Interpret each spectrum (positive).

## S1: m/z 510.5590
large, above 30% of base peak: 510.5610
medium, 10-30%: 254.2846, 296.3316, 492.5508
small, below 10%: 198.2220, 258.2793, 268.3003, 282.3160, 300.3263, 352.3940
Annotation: C34H72NO+; most likely C34H71NO as [M+H]+. No structure assigned. Likely class: Organonitrogen compounds. Retention 64.7 min.
Annotated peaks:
  198.2220 = C13H28N+
  254.2846 = C17H36N+
  258.2793 = C16H36NO+
  268.3003 = C18H38N+
  282.3160 = C19H40N+
  296.3316 = C20H42N+
  300.3263 = C19H42NO+
  352.3940 = C24H50N+ (loss of C10H22O)
  492.5508 = C34H70N+ (loss of H2O)
  510.5610 = C34H72NO+ precursor

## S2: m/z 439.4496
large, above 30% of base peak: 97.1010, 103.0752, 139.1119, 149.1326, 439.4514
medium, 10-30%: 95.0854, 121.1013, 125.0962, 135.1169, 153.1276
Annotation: C29H59O2+; most likely C29H58O2 as [M+H]+. No structure assigned. Likely class: Fatty Acyls. Retention 64.9 min.
Ranked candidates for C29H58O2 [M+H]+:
  Methyl octacosanoate, CCCCCCCCCCCCCCCCCCCCCCCCCCCC(=O)OC (24%)
  ethyl heptacosanoate, CCCCCCCCCCCCCCCCCCCCCCCCCCC(=O)OCC (4%)
  pentyl tetracosanoate, CCCCCCCCCCCCCCCCCCCCCCCC(=O)OCCCCC (4%)
  something else (68%)
Annotated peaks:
  95.0854 = C7H11+
  97.1010 = C7H13+
  103.0752 = C5H11O2+
  121.1013 = C9H13+
  125.0962 = C8H13O+
  135.1169 = C10H15+
  139.1119 = C9H15O+
  149.1326 = C11H17+
  153.1276 = C10H17O+
  439.4514 = C29H59O2+ precursor

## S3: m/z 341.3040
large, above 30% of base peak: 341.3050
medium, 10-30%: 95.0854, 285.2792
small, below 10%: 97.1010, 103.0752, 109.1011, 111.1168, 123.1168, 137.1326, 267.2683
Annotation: Composition C21H41O3+; not identified further. Likely class: Glycerolipids. Retention 65.2 min.
Annotated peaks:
  95.0854 = C7H11+
  97.1010 = C7H13+
  103.0752 = C5H11O2+
  109.1011 = C8H13+
  111.1168 = C8H15+
  123.1168 = C9H15+
  137.1326 = C10H17+
  267.2683 = C18H35O+ (loss of C3H6O2)
  285.2792 = C18H37O2+ (loss of C3H4O)
  341.3050 = C21H41O3+ precursor

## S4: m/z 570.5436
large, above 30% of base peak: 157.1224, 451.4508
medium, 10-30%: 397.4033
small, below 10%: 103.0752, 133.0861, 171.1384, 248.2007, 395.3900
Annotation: C35H72NO4+; most likely C35H68O4 as [M+NH4]+. No structure assigned. Retention 66.2 min.
Annotated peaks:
  103.0752 = C5H11O2+
  157.1224 = C9H17O2+
  171.1384 = C10H19O2+
  397.4033 = C26H53O2+ (loss of C9H19NO2)
  451.4508 = C30H59O2+ (loss of C5H13NO2)

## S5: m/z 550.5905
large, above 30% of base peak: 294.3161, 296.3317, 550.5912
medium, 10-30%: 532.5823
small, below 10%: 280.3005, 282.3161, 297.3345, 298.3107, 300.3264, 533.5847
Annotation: Composition C37H76NO+; not identified further. Retention 66.7 min.
Annotated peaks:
  280.3005 = C19H38N+
  282.3161 = C19H40N+
  294.3161 = C20H40N+
  296.3317 = C20H42N+
  298.3107 = C19H40NO+
  300.3264 = C19H42NO+
  532.5823 = C37H74N+ (loss of H2O)
  550.5912 = C37H76NO+ precursor

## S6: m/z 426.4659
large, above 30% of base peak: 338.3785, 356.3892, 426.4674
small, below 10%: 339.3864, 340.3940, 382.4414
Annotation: Composition C28H60NO+; not identified further. Likely class: Organonitrogen compounds. Retention 68.3 min.
Annotated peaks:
  338.3785 = C23H48N+ (loss of C5H12O)
  340.3940 = C23H50N+ (loss of C5H10O)
  356.3892 = C23H50NO+ (loss of C5H10)
  426.4674 = C28H60NO+ precursor

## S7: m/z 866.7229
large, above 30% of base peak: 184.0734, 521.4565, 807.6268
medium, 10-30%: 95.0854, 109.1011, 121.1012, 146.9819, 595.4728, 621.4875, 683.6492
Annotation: triacylglycerol; TG 52:7; C55H92O6; [M+NH4]+. Only the total of carbons and double bonds is known. Retention 68.5 min.
Annotated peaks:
  95.0854 = C7H11+
  109.1011 = C8H13+
  121.1012 = C9H13+
  521.4565 = C33H61O4+
  595.4728 = C39H63O4+
  621.4875 = C41H65O4+
  683.6492 = C50H83+ (loss of C5H13NO6)

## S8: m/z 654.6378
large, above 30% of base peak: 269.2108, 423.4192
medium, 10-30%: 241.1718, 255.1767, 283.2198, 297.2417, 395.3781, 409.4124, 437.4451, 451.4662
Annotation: Composition C41H84NO4+; not identified further. Retention 69.6 min.
Annotated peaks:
  269.2108 = C16H29O3+
  297.2417 = C18H33O3+
  423.4192 = C28H55O2+

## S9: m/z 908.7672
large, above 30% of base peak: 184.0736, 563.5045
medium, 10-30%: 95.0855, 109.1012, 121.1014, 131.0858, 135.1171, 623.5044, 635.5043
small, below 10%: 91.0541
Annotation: Lipid: TG 55:7 (C58H98O6, [M+NH4]+). Sum composition; the individual chains are not resolved. Retention 69.8 min.
Annotated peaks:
  91.0541 = C7H7+
  95.0855 = C7H11+
  109.1012 = C8H13+
  121.1014 = C9H13+
  131.0858 = C10H11+
  135.1171 = C10H15+
  563.5045 = C36H67O4+
  623.5044 = C41H67O4+
  635.5043 = C42H67O4+

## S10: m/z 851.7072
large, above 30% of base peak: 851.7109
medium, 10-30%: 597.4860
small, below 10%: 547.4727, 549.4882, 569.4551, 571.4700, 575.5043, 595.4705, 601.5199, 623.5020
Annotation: C53H96NaO6+; most likely C53H96O6 as [M+Na]+. No structure assigned. Likely class: Glycerolipids. Retention 69.8 min.
Annotated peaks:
  547.4727 = C35H63O4+
  571.4700 = C35H64NaO4+
  575.5043 = C37H67O4+
  595.4705 = C37H64NaO4+
  601.5199 = C39H69O4+
  623.5020 = C39H68NaO4+
  851.7109 = C53H96NaO6+ precursor

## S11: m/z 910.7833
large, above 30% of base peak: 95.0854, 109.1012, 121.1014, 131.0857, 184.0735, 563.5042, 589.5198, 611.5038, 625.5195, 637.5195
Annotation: [M+NH4]+ of TG 55:6, C58H100O6 (rule-based lipid annotation). Retention 70.1 min.
Annotated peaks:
  95.0854 = C7H11+
  109.1012 = C8H13+
  121.1014 = C9H13+
  131.0857 = C10H11+
  563.5042 = C36H67O4+
  589.5198 = C38H69O4+
  611.5038 = C40H67O4+
  625.5195 = C41H69O4+
  637.5195 = C42H69O4+

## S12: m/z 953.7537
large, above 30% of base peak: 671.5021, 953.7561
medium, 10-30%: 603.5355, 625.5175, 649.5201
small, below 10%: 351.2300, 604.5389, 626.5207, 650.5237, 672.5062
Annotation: Ion formula probably C61H102NaO6+. Retention 70.3 min.
Annotated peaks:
  351.2300 = C22H32NaO2+
  603.5355 = C39H71O4+
  649.5201 = C43H69O4+
  953.7561 = C61H102NaO6+ precursor

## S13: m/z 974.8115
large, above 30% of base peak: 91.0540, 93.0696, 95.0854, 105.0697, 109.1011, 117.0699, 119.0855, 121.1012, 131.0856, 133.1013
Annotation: Ion formula probably C63H108NO6+. Retention 70.3 min.
Annotated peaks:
  91.0540 = C7H7+
  93.0696 = C7H9+
  95.0854 = C7H11+
  105.0697 = C8H9+
  109.1011 = C8H13+
  117.0699 = C9H9+
  119.0855 = C9H11+
  121.1012 = C9H13+
  131.0856 = C10H11+
  133.1013 = C10H13+

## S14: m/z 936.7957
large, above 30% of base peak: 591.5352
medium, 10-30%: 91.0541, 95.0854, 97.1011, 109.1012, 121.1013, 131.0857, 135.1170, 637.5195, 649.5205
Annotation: [M+NH4]+ of TG 57:7, C60H102O6 (rule-based lipid annotation). Retention 70.6 min.
Annotated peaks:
  91.0541 = C7H7+
  95.0854 = C7H11+
  97.1011 = C7H13+
  109.1012 = C8H13+
  121.1013 = C9H13+
  131.0857 = C10H11+
  135.1170 = C10H15+
  591.5352 = C38H71O4+
  637.5195 = C42H69O4+
  649.5205 = C43H69O4+

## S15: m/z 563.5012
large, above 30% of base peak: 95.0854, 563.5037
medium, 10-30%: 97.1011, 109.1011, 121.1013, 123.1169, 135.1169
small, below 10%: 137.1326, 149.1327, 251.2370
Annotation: Composition C36H67O4+; not identified further. Likely class: Glycerolipids. Retention 70.9 min.
Annotated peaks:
  95.0854 = C7H11+
  97.1011 = C7H13+
  109.1011 = C8H13+
  121.1013 = C9H13+
  123.1169 = C9H15+
  135.1169 = C10H15+
  137.1326 = C10H17+
  149.1327 = C11H17+
  251.2370 = C17H31O+
  563.5037 = C36H67O4+ precursor

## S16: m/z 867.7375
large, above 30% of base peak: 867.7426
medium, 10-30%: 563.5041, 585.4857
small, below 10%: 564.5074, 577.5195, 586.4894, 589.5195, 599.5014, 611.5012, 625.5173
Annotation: C54H100NaO6+; most likely C54H100O6 as [M+Na]+. No structure assigned. Likely class: Glycerolipids. Retention 70.9 min.
Annotated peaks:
  563.5041 = C36H67O4+
  611.5012 = C38H68NaO4+
  625.5173 = C39H70NaO4+
  867.7426 = C54H100NaO6+ precursor

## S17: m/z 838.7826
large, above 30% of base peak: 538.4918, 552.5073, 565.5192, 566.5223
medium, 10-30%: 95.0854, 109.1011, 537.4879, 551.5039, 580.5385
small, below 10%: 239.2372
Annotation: triacylglycerol; TG 49:0; C52H100O6; [M+NH4]+. Retention 71.5 min.
Annotated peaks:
  95.0854 = C7H11+
  109.1011 = C8H13+
  239.2372 = C16H31O+
  537.4879 = C34H65O4+
  551.5039 = C35H67O4+
  565.5192 = C36H69O4+

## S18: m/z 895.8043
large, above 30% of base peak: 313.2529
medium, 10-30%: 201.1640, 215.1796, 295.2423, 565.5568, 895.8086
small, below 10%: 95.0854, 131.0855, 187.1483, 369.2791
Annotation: C59H107O5+; most likely C59H106O5 as [M+H]+. No structure assigned. Likely class: Glycerolipids. Retention 72.4 min.
Annotated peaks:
  95.0854 = C7H11+
  131.0855 = C10H11+
  187.1483 = C14H19+
  201.1640 = C15H21+
  215.1796 = C16H23+
  295.2423 = C22H31+
  313.2529 = C22H33O+
  369.2791 = C25H37O2+
  565.5568 = C37H73O3+
  895.8086 = C59H107O5+ precursor

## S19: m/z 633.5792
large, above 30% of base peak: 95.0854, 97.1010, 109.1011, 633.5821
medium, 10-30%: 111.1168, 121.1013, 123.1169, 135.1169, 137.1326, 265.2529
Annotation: Ion formula probably C41H77O4+. Retention 72.6 min.
Annotated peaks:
  95.0854 = C7H11+
  97.1010 = C7H13+
  109.1011 = C8H13+
  111.1168 = C8H15+
  121.1013 = C9H13+
  123.1169 = C9H15+
  135.1169 = C10H15+
  137.1326 = C10H17+
  265.2529 = C18H33O+
  633.5821 = C41H77O4+ precursor

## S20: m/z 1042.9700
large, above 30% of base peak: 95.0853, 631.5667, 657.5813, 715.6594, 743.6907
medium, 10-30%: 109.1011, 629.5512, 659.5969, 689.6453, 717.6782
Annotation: Ion formula probably C67H128NO6+. Retention 74.3 min.
Annotated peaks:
  95.0853 = C7H11+
  109.1011 = C8H13+
  629.5512 = C41H73O4+
  631.5667 = C41H75O4+
  657.5813 = C43H77O4+
  659.5969 = C43H79O4+
  689.6453 = C45H85O4+
  715.6594 = C47H87O4+
  717.6782 = C47H89O4+
  743.6907 = C49H91O4+

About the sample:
Organism or sample type: Homo sapiens
Mass spectrometer: LTQ Orbitrap Velos
Material: Calu-3 2B4 cells
Method: lipidomics, positive mode
Time: 3 hours
Treatment: MERS-CoV delta4b mutant infection
Study: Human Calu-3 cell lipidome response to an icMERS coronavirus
